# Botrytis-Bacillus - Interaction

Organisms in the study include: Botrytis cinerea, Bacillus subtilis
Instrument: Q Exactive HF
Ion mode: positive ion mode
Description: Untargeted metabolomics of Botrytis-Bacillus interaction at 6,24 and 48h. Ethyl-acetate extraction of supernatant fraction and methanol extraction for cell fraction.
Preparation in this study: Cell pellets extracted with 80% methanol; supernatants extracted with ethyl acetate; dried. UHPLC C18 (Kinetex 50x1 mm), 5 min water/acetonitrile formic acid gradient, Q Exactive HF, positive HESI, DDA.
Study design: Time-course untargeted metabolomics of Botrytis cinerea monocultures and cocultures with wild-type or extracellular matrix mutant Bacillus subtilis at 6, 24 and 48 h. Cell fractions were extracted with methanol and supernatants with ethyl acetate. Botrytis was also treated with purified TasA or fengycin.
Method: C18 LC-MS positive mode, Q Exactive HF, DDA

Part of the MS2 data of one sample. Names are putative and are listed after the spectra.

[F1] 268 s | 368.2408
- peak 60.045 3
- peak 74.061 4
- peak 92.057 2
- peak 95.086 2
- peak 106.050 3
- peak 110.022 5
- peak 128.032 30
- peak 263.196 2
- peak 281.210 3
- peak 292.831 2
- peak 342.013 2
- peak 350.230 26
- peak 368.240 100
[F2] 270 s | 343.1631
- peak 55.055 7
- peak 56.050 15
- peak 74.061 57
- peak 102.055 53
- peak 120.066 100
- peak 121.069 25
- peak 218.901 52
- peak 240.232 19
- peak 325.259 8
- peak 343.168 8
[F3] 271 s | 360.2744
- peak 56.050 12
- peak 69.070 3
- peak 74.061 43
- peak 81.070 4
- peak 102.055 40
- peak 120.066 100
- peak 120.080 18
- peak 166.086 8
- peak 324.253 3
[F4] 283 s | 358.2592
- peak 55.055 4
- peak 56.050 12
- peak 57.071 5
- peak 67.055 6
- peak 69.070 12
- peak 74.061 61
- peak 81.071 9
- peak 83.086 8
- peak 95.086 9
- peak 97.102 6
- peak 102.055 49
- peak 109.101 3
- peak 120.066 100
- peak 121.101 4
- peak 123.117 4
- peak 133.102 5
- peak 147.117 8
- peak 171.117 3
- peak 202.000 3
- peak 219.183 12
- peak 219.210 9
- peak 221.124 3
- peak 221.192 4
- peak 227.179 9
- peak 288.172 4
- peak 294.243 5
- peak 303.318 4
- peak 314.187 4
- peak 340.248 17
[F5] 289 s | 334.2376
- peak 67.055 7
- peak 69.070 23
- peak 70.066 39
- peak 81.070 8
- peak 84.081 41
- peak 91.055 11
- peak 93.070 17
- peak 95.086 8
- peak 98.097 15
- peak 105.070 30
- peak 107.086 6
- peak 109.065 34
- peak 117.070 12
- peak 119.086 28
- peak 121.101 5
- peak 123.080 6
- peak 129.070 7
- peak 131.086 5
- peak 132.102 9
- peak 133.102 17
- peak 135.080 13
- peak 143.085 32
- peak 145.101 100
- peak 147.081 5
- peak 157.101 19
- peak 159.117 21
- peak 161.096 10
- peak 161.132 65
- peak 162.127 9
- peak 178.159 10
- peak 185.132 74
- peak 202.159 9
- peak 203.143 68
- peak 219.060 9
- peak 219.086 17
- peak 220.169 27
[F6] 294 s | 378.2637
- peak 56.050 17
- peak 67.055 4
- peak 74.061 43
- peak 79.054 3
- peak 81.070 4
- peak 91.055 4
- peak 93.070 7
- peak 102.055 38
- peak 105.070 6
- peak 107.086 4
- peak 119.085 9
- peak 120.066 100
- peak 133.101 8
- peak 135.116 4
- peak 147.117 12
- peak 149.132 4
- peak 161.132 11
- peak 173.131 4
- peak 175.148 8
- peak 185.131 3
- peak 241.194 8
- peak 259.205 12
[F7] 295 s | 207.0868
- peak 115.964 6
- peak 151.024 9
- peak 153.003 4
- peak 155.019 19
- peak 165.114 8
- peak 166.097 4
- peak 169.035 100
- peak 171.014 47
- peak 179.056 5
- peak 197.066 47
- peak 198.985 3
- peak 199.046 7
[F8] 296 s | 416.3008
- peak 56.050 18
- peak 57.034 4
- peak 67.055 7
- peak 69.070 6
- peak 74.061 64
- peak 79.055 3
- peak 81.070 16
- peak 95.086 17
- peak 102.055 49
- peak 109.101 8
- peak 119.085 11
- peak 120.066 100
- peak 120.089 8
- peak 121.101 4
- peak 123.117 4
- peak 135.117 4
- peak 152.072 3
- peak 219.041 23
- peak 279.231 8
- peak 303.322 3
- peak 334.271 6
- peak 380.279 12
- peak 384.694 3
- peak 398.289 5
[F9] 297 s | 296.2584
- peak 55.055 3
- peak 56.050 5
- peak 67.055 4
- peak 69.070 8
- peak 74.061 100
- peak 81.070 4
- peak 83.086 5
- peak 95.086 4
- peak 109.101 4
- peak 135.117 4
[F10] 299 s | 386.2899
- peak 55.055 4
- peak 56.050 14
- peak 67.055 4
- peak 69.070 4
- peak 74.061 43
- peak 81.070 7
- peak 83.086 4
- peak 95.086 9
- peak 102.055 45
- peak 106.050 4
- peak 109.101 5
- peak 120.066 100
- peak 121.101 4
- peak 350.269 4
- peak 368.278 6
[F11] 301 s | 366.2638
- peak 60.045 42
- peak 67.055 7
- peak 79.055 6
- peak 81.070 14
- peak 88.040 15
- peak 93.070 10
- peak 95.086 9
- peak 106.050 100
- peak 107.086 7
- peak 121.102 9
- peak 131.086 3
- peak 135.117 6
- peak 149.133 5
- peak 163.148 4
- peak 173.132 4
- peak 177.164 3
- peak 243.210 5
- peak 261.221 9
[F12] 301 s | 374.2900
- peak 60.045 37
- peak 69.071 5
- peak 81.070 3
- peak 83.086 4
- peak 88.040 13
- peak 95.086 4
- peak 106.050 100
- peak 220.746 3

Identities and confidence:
F1 (368.2408): Likely formula C18H35NO5 ([M+Na]+, ion C18H35NNaO5+).
F2 (343.1631): Composition C17H24N2NaO4+; not identified further. Class: Carboxylic acids and derivatives. Another ion of the same compound would help confirm this.
F3 (360.2744): Likely formula C19H37NO5 ([M+H]+, ion C19H38NO5+). Class: Carboxylic acids and derivatives.
Ranked candidates for C19H37NO5 [M+H]+: CC(O)C(NC(=O)CCCCCCCCCCCCCCO)C(=O)O (in silico), p=0.14 | CCCCCCC(O)CCCCCCCC(=O)NC(C(=O)O)C(C)O (in silico), p=0.05 | not listed, p=0.81
F4 (358.2592): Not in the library, but it fragments like FA 15:1 amide of threonine offset by +15.9949 = +O. Formula C19H35NO5, [M+H]+. Likely change: an extra oxygen (hydroxylated or oxidized form). The link is tentative.
F5 (334.2376): Composition C20H32NO3+; not identified further.
F6 (378.2637): Level 3: related to FA 20:4 amide of threonine, with -C2H4 (-28.0313 Da). Ion C22H36NO4+, neutral C22H35NO4. Most simply C2H4 fewer (chain two carbons shorter), position undetermined. The link is tentative.
F7 (207.0868): Unassigned.
F8 (416.3008): Likely formula C22H41NO6 ([M+H]+, ion C22H42NO6+).
F9 (296.2584): Composition C18H34NO2+; not identified further.
F10 (386.2899): Likely formula C21H39NO5 ([M+H]+, ion C21H40NO5+). Class: Carboxylic acids and derivatives.
F11 (366.2638): Likely formula C21H35NO4 ([M+H]+, ion C21H36NO4+). Class: Carboxylic acids and derivatives.
F12 (374.2900): Likely formula C20H39NO5 ([M+H]+, ion C20H40NO5+).
Ranked candidates for C20H39NO5 [M+H]+: CCCCCCCCCCCCCCC(O)CC(=O)NC(CO)C(=O)O (in silico), p=0.14 | not listed, p=0.86
